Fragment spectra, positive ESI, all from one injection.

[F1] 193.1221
91.0544 = 33 [C7H7+] | 93.0701 = 14 [C7H9+] | 105.0337 = 46 [C7H5O+ loss of C5H12O] | 105.0700 = 26 [C8H9+ loss of C4H8O2] | 107.0493 = 15 [C7H7O+ loss of C5H10O] | 119.0491 = 28 [C8H7O+ loss of C4H10O] | 119.0857 = 17 [C9H11+ loss of C3H6O2] | 128.1071 = 25 | 131.0855 = 12 [C10H11+ loss of C2H6O2] | 133.0650 = 100 [C9H9O+ loss of C3H8O] | 133.1013 = 67 [C10H13+ loss of C2H4O2] | 135.0440 = 37 [C8H7O2+ loss of C4H10] | 146.0602 = 80 | 147.0636 = 17 | 147.0806 = 13 [C10H11O+ loss of C2H6O] | 147.1171 = 33 [C11H15+ loss of CH2O2] | 175.1120 = 17 [C12H15O+ loss of H2O] | 193.1208 = 24 [precursor]
Annotation?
Ion formula C12H17O2+; adduct and structure open. (p = 1.00). RT = 4.8 min.
Possible structures (probability): Jasmonic acid, CCC=CCC1C(=O)CCC1CC(=O)O as [M+H-H2O]+ 0.27 | CC1(C)C2CC=C(C=CC(=O)O)C1C2 as [M+H]+ 0.08 | something else 0.65

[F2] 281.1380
57.0341 = 11 [C3H5O+] | 61.0290 = 9 [C2H5O2+] | 69.0340 = 40 [C4H5O+] | 81.0337 = 5 [C5H5O+] | 83.0494 = 12 [C5H7O+] | 85.0286 = 11 [C4H5O2+] | 91.0392 = 7 [C3H7O3+] | 107.0857 = 51 [C8H11+] | 111.0443 = 10 [C6H7O2+] | 119.0857 = 9 [C9H11+] | 129.0547 = 9 [C6H9O3+] | 135.0806 = 100 [C9H11O+] | 136.0840 = 4 | 140.0707 = 5 | 147.0654 = 6 [C6H11O4+] | 152.0708 = 16 | 220.1337 = 6 | 248.1281 = 7
Annotation?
Ion formula C15H21O5+; adduct and structure open. (p = 1.00). RT = 4.8 min.
Possible structures for C15H22O6 [M+H-H2O]+ (probability): Cc1ccc(C2OC(CO)C(O)C(C(O)CO)O2)cc1C 0.27 | Cc1ccc(C2OCC(O)C(C(O)C(O)CO)O2)cc1C 0.09 | Cc1ccc(C2OCC(O)C(C(O)C(O)CO)O2)c(C)c1 0.07 | something else 0.57

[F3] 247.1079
56.0501 = 3 [C3H6N+] | 83.0606 = 3 [C4H7N2+] | 84.0446 = 37 [C4H6NO+] | 91.0544 = 100 [C7H7+ benzyl/tropylium] | 92.0577 = 2 | 101.0712 = 2 [C4H9N2O+] | 102.0549 = 2 | 121.1016 = 2 | 124.0871 = 11 | 129.0660 = 76 [C5H9N2O2+ from *NC1CCC(=O)NC1=O] | 130.0502 = 3 | 130.0644 = 3 | 136.0759 = 25 [C8H10NO+ from *NC(=O)Cc1ccccc1] | 161.1327 = 3 | 187.1482 = 1 | 215.1642 = 2 | 229.0978 = 2 [C13H13N2O2+ loss of H2O] | 247.1093 = 3 [precursor]
Identity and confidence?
C13H14N2O3, seen as [M+H]+. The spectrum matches Antineoplaston A10, O=C(Cc1ccccc1)NC1CCC(=O)NC1=O (MSI level 2). Stereochemistry is not determined. Belongs to Organic acids and derivatives / Carboxylic acids and derivatives. RT = 4.9 min

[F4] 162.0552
79.0545 = 1 | 91.0545 = 3 | 93.0701 = 1 | 95.0496 = 1 | 105.0337 = 100 [C7H5O+ loss of C2H3NO] | 105.0700 = 4 | 106.0370 = 4 | 116.0497 = 1 | 117.0700 = 1 | 118.0653 = 13 [C8H8N+ loss of CO2] | 119.0857 = 4 | 120.0810 = 2 | 122.0602 = 3 | 133.1013 = 3 | 134.0602 = 7 [C8H8NO+ loss of CO] | 135.0807 = 1 | 144.0445 = 4 [C9H6NO+ loss of H2O] | 162.0553 = 40 [precursor]
Best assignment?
Ion formula C9H8NO2+; adduct and structure open. (p = 0.99). RT = 4.9 min

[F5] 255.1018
57.0704 = 3 | 69.0704 = 2 | 81.0701 = 5 | 83.0858 = 3 | 93.0700 = 3 | 95.0493 = 4 | 95.0857 = 3 | 105.0337 = 66 [C7H5O+] | 107.0858 = 4 | 109.1016 = 4 | 159.1166 = 3 | 173.1329 = 3 | 177.0548 = 12 [C10H9O3+ loss of C6H6] | 194.0730 = 5 | 209.0965 = 100 [C15H13O+ loss of CH2O2] | 210.0995 = 6 | 219.1379 = 3 | 255.1016 = 14 [precursor]
Annotation?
C16H14O3, [M+H]+: Ketoprofen or an isomer (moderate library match). CC(C(=O)O)c1cccc(C(=O)c2ccccc2)c1. (Benzene and substituted derivatives). RT = 5.0 min

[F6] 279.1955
71.0860 = 6 [C5H11+] | 81.0702 = 6 [C6H9+] | 93.0699 = 5 [C7H9+] | 95.0855 = 7 [C7H11+] | 107.0857 = 7 [C8H11+] | 131.0858 = 5 [C10H11+] | 144.0654 = 5 | 145.1015 = 6 [C11H13+] | 149.0965 = 9 [C10H13O+] | 151.0755 = 10 [C9H11O2+] | 159.1172 = 5 [C12H15+] | 165.0706 = 6 | 165.0913 = 16 [C10H13O2+] | 179.1425 = 5 [C12H19O+] | 205.1591 = 100 [C14H21O+ loss of C3H6O2] | 206.1626 = 6 | 247.1689 = 9 [C16H23O2+ loss of CH4O] | 279.1962 = 50 [precursor]
Best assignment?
Ion formula C17H27O3+; adduct and structure open. (p = 0.98). RT = 5.0 min.
Possible structures for C17H26O3 [M+H]+ (probability): COC(=O)CC1(C)OC2CCCCC2C2=CCCCC21 0.16 | something else 0.84

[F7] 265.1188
83.0607 = 4 [C4H7N2+] | 84.0446 = 21 [C4H6NO+] | 91.0544 = 17 [C7H7+ benzyl/tropylium] | 95.0857 = 1 | 101.0712 = 3 [C4H9N2O+] | 102.0550 = 3 [C4H8NO2+] | 129.0659 = 11 [C5H9N2O2+] | 130.0501 = 100 [C5H8NO3+ from *C(CCC(N)=O)C(=O)O] | 131.0536 = 2 | 135.0804 = 1 | 136.0759 = 15 [C8H10NO+ from *NC(=O)Cc1ccccc1] | 147.0766 = 10 [C5H11N2O3+ from *NC(CCC(N)=O)C(=O)O] | 148.0605 = 4 | 151.0756 = 6 | 165.0555 = 2 | 205.1590 = 2 | 247.1078 = 1 [C13H15N2O3+ loss of H2O] | 248.0917 = 2 [C13H14NO4+ loss of NH3]
Identity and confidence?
Neutral formula C13H16N2O4 ([M+H]+); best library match Phenylacetylglutamine, SMILES NC(=O)CCC(NC(=O)Cc1ccccc1)C(=O)O. Regioisomers cannot be ruled out by MS2. Belongs to Carboxylic acids and derivatives. RT = 5.0 min

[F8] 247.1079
56.0501 = 3 [C3H6N+] | 83.0607 = 3 [C4H7N2+] | 84.0446 = 40 [C4H6NO+] | 91.0544 = 100 [C7H7+ benzyl/tropylium] | 92.0577 = 3 | 101.0711 = 3 [C4H9N2O+] | 102.0551 = 2 | 124.0871 = 20 | 129.0660 = 79 [C5H9N2O2+ from *NC1CCC(=O)NC1=O] | 130.0502 = 4 | 130.0643 = 3 | 136.0759 = 25 [C8H10NO+ from *NC(=O)Cc1ccccc1] | 218.1286 = 2 | 229.0975 = 1 [C13H13N2O2+ loss of H2O] | 247.1101 = 2 [precursor]
Which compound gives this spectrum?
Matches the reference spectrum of Antineoplaston A10. Formula C13H14N2O3, ion [M+H]+, structure C1(=O)CCC(NC(=O)Cc2ccccc2)C(=O)N1. Class: Organic acids and derivatives / Carboxylic acids and derivatives. RT = 5.1 min

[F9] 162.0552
79.0546 = 1 | 91.0544 = 2 | 95.0491 = 1 | 105.0337 = 100 [C7H5O+ loss of C2H3NO] | 105.0700 = 1 | 106.0371 = 4 | 118.0653 = 13 [C8H8N+ loss of CO2] | 119.0853 = 2 | 120.0807 = 1 | 122.0600 = 3 | 129.0698 = 1 | 134.0601 = 6 [C8H8NO+ loss of CO] | 135.0804 = 1 | 144.0444 = 4 | 162.0552 = 37 [precursor]
Annotation?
Ion formula C9H8NO2+; adduct and structure open. (p = 0.99). RT = 5.1 min

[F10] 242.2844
57.0704 = 40 [C4H9+] | 58.0738 = 1 | 69.0703 = 1 | 71.0859 = 30 [C5H11+] | 72.0892 = 1 | 85.1014 = 17 [C6H13+] | 99.1168 = 1 | 130.0502 = 1 | 157.0700 = 1 | 242.2846 = 100 [precursor]
What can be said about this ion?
Ion formula C16H36N+; adduct and structure open. Class: Organonitrogen compounds. (p = 1.00). RT = 5.1 min

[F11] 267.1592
57.0704 = 6 [C4H9+] | 84.0446 = 3 | 85.0650 = 6 [C5H9O+] | 91.0544 = 3 | 98.9843 = 3 | 109.0650 = 7 [C7H9O+] | 130.0500 = 10 | 149.1327 = 3 | 151.0757 = 12 [C9H11O2+] | 181.0722 = 7 | 193.1226 = 100 [C12H17O2+ loss of C3H6O2] | 194.1259 = 6 | 221.1034 = 8 | 224.1368 = 8 | 235.1333 = 7 [C14H19O3+ loss of CH4O] | 235.1688 = 4 | 249.0972 = 4 | 267.1586 = 21 [precursor]
What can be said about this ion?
Likely formula C15H22O4 ([M+H]+, ion C15H23O4+). (p = 0.91). RT = 5.1 min

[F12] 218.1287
56.0501 = 100 [C3H6N+] | 58.0657 = 5 [C3H8N+] | 70.0656 = 4 [C4H8N+] | 91.0544 = 3 | 95.0858 = 1 | 97.0762 = 19 [C5H9N2+] | 99.0916 = 5 | 125.0712 = 5 | 130.0656 = 1 | 133.1009 = 1 | 135.9266 = 3 | 136.0757 = 2 | 141.0660 = 3 | 153.9370 = 7 | 159.0921 = 4 [C10H11N2+ loss of C2H5NO] | 173.1327 = 1 | 187.0871 = 7 | 218.1299 = 14 [precursor]
Best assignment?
Tentative: Noramidopyrine (C12H15N3O, [M+H]+), n1(-c2ccccc2)c(=O)c(NC)c(C)n1C, or a close isomer. (Azoles). RT = 5.1 min

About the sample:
Source: Homo sapiens
Acquired on: Q Exactive
Study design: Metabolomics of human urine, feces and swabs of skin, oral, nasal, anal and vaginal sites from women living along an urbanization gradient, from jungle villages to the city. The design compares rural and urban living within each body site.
Clinical group: healthy
Extract: methanol
Method: C18 positive ESI, Q Exactive
Material: urine
Data set: Amerindians UrbanizationGradient
